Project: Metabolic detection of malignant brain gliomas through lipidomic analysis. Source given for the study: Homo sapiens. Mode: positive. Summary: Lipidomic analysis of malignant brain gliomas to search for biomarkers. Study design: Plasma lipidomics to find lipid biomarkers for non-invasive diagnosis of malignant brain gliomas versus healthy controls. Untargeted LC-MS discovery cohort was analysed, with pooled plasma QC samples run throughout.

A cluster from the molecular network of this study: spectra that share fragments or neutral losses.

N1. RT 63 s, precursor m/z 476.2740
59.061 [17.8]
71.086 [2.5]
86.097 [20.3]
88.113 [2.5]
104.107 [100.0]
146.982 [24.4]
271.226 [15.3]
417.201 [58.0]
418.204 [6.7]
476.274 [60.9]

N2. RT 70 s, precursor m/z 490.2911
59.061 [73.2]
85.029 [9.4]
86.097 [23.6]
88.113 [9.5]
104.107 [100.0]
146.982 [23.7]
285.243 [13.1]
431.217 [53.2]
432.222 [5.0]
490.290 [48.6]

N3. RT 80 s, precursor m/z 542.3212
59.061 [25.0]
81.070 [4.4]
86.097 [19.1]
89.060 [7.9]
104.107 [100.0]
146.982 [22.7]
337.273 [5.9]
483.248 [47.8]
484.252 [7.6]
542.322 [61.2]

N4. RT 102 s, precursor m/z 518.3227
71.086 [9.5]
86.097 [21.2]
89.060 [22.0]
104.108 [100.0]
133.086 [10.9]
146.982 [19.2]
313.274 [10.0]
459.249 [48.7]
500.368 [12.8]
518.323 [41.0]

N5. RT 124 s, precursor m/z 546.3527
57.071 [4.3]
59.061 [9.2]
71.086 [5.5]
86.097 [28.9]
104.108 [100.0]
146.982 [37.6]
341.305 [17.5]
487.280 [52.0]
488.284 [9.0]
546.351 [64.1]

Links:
N5 = N1 +C5H10 (70.079)
N5 = N3 +H4 (4.032)
N5 = N4 +C2H4 (28.030)
N2 = N1 +CH2 (14.017)

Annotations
N5: [M+Na]+ of LPC 18:0, C26H54NO7P; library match, given at the level the spectrum supports. Class: lysophosphatidylcholine.
N1: Assigned ions: 417.201 C18H35NaO7P+, 146.982 C2H5NaO4P+, 104.107 C5H14NO+, 86.097 C5H12N+. Composition C21H44NNaO7P+; not identified further. Class: Glycerophospholipids.
N3: C26H50NNaO7P+; most likely C26H50NO7P as [M+Na]+. No structure assigned. Class: Glycerophospholipids.
N4: [M+Na]+ of C24H50NO7P. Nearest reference: LPC 16:0; the fit is partial. Compound class: lysophosphatidylcholine.
N2: [M+Na]+ of LPC 14:0, C22H46NO7P.
